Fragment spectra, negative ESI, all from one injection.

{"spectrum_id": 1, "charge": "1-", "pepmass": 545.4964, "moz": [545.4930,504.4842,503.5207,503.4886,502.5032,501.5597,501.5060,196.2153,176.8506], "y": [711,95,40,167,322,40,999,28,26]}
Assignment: Ion C36H65O3-, likely [M-H]- of C36H66O3; structure open. Class: Pyrans. Retention 6.7 min. CE 20.
Candidates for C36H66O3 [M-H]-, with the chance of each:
  CCCCCCCCCCCCCCCCCCCCCCCCCCCCCCCc1cc(O)cc(=O)o1 (in silico) 0.12
  other 0.88

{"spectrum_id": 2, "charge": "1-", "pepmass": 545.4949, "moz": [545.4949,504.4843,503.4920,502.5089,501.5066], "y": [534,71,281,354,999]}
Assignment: Ion C36H65O3-, likely [M-H]- of C36H66O3; structure open. Class: Pyrans. Retention 6.7 min. CE 20.
Candidates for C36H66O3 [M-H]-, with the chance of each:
  CCCCCCCCCCCCCCCCCCCCCCCCCCCCCCCc1cc(O)cc(=O)o1 (in silico) 0.12
  other 0.88

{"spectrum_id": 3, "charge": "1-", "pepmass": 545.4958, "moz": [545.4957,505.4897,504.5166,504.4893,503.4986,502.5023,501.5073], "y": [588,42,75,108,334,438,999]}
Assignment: Ion C36H65O3-, likely [M-H]- of C36H66O3; structure open. Class: Pyrans. Retention 6.7 min. CE 20.
Candidates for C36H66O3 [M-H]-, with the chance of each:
  CCCCCCCCCCCCCCCCCCCCCCCCCCCCCCCc1cc(O)cc(=O)o1 (in silico) 0.12
  other 0.88

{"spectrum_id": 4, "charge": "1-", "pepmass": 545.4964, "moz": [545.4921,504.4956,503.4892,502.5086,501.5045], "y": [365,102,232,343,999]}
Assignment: Ion C36H65O3-, likely [M-H]- of C36H66O3; structure open. Class: Pyrans. Retention 6.7 min. CE 20.
Candidates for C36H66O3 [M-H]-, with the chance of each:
  CCCCCCCCCCCCCCCCCCCCCCCCCCCCCCCc1cc(O)cc(=O)o1 (in silico) 0.12
  other 0.88

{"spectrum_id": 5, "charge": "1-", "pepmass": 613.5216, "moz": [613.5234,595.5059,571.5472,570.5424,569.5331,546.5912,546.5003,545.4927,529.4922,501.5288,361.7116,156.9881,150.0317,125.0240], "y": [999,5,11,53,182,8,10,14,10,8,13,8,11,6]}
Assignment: Composition C40H69O4-; not identified further. Retention 6.7 min. CE 20.

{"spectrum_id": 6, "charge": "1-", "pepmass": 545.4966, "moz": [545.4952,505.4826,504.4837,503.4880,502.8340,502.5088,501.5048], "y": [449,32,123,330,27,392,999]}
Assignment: Ion C36H65O3-, likely [M-H]- of C36H66O3; structure open. Class: Pyrans. Retention 6.7 min. CE 20.
Candidates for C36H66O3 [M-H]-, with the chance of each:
  CCCCCCCCCCCCCCCCCCCCCCCCCCCCCCCc1cc(O)cc(=O)o1 (in silico) 0.12
  other 0.88

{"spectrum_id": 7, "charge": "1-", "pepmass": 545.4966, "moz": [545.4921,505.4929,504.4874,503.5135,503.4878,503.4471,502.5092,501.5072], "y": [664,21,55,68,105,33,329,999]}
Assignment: Ion C36H65O3-, likely [M-H]- of C36H66O3; structure open. Class: Pyrans. Retention 6.7 min. CE 20.
Candidates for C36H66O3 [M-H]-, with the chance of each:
  CCCCCCCCCCCCCCCCCCCCCCCCCCCCCCCc1cc(O)cc(=O)o1 (in silico) 0.12
  other 0.88

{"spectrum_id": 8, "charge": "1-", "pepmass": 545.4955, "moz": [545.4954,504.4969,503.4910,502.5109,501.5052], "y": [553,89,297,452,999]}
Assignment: Ion C36H65O3-, likely [M-H]- of C36H66O3; structure open. Class: Pyrans. Retention 6.7 min. CE 20.
Candidates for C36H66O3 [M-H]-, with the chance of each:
  CCCCCCCCCCCCCCCCCCCCCCCCCCCCCCCc1cc(O)cc(=O)o1 (in silico) 0.12
  other 0.88

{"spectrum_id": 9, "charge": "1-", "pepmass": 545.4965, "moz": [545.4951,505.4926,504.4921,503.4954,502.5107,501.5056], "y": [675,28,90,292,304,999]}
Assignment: Ion C36H65O3-, likely [M-H]- of C36H66O3; structure open. Class: Pyrans. Retention 6.7 min. CE 20.
Candidates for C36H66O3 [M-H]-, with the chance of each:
  CCCCCCCCCCCCCCCCCCCCCCCCCCCCCCCc1cc(O)cc(=O)o1 (in silico) 0.12
  other 0.88

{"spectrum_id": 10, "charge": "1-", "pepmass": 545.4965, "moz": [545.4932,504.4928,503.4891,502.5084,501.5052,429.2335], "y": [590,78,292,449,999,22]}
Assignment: Ion C36H65O3-, likely [M-H]- of C36H66O3; structure open. Class: Pyrans. Retention 6.7 min. CE 20.
Candidates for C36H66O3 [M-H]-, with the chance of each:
  CCCCCCCCCCCCCCCCCCCCCCCCCCCCCCCc1cc(O)cc(=O)o1 (in silico) 0.12
  other 0.88

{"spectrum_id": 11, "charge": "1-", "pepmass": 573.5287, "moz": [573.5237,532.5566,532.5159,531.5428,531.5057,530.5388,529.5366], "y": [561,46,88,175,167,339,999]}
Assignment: Ion C38H69O3-, likely [M-H]- of C38H70O3; structure open. Retention 7.2 min. CE 20.
Candidates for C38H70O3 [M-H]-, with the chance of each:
  CCCCCCCCCCCCCCCCCCCCCCCCCCCCCCCCCc1cc(O)cc(=O)o1 (in silico) 0.14
  other 0.86

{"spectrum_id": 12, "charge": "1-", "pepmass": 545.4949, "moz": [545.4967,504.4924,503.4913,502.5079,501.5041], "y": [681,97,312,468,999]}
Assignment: Ion C36H65O3-, likely [M-H]- of C36H66O3; structure open. Class: Pyrans. Retention 6.7 min. CE 20.
Candidates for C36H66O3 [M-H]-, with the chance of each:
  CCCCCCCCCCCCCCCCCCCCCCCCCCCCCCCc1cc(O)cc(=O)o1 (in silico) 0.12
  other 0.88

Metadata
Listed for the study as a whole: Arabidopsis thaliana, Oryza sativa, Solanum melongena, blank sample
MS platform: Waters XEVO-G2QTOF
Title: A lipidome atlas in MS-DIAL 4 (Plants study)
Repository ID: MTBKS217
